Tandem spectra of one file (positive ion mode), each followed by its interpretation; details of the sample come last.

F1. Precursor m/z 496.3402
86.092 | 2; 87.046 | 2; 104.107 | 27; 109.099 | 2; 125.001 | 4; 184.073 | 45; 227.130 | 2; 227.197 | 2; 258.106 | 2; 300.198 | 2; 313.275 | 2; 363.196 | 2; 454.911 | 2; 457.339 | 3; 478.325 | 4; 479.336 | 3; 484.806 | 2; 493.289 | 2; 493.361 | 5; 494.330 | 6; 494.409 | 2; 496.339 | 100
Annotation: Lipid: LPC 16:0 (C24H50NO7P, [M+H]+). Branching and the place of the chain on the backbone are not determined. Retention 6.1 min.
Annotated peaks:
  104.107 C5H14NO+
  184.073 C5H15NO4P+
  496.339 C24H51NO7P+ (precursor)

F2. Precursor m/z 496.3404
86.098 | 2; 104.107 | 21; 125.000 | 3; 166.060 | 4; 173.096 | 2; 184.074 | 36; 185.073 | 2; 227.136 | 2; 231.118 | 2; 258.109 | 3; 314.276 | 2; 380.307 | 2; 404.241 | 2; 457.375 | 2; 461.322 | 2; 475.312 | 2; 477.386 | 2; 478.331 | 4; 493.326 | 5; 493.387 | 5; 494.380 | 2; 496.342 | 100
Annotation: Fragments are those of a lysophosphatidylcholine. Mass fits LPC 16:0, C24H50NO7P, as [M+H]+. The spectrum gives chain length, not branching or attachment site. Retention 6.1 min.
Annotated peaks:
  104.107 C5H14NO+
  125.000 C2H6O4P+
  173.096 C12H13O+
  258.109 C8H21NO6P+
  496.342 C24H51NO7P+ (precursor)

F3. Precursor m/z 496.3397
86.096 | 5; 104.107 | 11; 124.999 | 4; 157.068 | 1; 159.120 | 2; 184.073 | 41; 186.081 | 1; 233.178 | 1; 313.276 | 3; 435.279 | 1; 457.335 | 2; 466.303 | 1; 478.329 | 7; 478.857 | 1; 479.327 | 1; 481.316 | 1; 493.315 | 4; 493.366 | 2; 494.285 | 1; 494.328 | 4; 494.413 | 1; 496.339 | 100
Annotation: Level 3: LPC 16:0 | C24H50NO7P | [M+H]+. Retention 6.1 min.
Annotated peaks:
  86.096 C5H12N+
  104.107 C5H14NO+
  124.999 C2H6O4P+
  184.073 C5H15NO4P+
  478.329 C24H49NO6P+ (loss of H2O)
  496.339 C24H51NO7P+ (precursor)

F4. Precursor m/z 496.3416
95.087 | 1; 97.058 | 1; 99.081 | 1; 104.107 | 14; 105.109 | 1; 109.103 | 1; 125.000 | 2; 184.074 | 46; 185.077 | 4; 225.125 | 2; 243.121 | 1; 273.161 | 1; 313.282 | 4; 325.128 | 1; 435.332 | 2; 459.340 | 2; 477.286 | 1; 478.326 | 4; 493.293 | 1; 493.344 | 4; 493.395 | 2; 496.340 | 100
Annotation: [M+H]+ of LPC 16:0, C24H50NO7P (rule-based lipid annotation). Retention 6.1 min.
Annotated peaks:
  104.107 C5H14NO+
  125.000 C2H6O4P+
  184.074 C5H15NO4P+
  496.340 C24H51NO7P+ (precursor)

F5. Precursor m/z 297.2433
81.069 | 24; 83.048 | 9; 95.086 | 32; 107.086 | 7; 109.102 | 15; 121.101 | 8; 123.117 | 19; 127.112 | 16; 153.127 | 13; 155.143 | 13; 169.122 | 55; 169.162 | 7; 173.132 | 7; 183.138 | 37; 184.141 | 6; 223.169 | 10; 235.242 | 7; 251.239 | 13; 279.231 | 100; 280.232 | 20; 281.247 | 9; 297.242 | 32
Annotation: The ion is C18H33O3+. Confidence 1.00. Retention 6.2 min.
Annotated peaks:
  81.069 C6H9+
  83.048 C5H7O+
  95.086 C7H11+
  107.086 C8H11+
  109.102 C8H13+
  121.101 C9H13+
  123.117 C9H15+
  127.112 C8H15O+
  153.127 C10H17O+
  155.143 C10H19O+
  169.122 C10H17O2+
  183.138 C11H19O2+
  223.169 C14H23O2+ (loss of C4H10O)
  235.242 C17H31+ (loss of CH2O3)
  279.231 C18H31O2+ (loss of H2O)
  297.242 C18H33O3+ (precursor)

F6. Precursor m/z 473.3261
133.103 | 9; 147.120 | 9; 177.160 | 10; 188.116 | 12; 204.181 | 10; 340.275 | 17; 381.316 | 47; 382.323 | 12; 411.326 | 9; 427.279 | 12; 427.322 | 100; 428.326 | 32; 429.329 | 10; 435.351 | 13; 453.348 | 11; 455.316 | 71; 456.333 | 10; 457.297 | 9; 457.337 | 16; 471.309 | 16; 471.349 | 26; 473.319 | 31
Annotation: The ion is C29H45O5+. Confidence 0.95. Retention 6.3 min.
Annotated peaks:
  340.275 C24H36O+•
  381.316 C27H41O+ (loss of C2H4O4)
  382.323 C27H42O+•
  411.326 C28H43O2+ (loss of CH2O3)
  427.322 C28H43O3+ (loss of CH2O2)
  455.316 C29H43O4+ (loss of H2O)

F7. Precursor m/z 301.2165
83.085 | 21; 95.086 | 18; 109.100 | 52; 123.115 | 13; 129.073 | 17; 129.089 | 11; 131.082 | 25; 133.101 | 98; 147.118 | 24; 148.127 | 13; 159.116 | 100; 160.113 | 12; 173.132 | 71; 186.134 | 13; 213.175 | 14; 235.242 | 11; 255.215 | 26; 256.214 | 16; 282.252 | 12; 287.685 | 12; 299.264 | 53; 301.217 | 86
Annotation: The ion is C20H29O2+. Confidence 0.99. Retention 6.3 min.
Annotated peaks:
  83.085 C6H11+
  95.086 C7H11+
  109.100 C8H13+
  133.101 C10H13+
  159.116 C12H15+
  173.132 C13H17+
  301.217 C20H29O2+ (precursor)

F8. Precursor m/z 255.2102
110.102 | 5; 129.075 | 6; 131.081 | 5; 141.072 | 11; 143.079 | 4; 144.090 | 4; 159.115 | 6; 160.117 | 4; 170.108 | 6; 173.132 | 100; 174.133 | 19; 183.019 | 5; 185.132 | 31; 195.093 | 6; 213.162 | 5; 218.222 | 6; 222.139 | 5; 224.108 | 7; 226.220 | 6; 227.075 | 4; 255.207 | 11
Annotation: The ion is C19H27+. Possibly formed in the source. Confidence 0.91. Retention 6.3 min.
Annotated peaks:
  173.132 C13H17+ (loss of C6H10)
  185.132 C14H17+ (loss of C5H10)
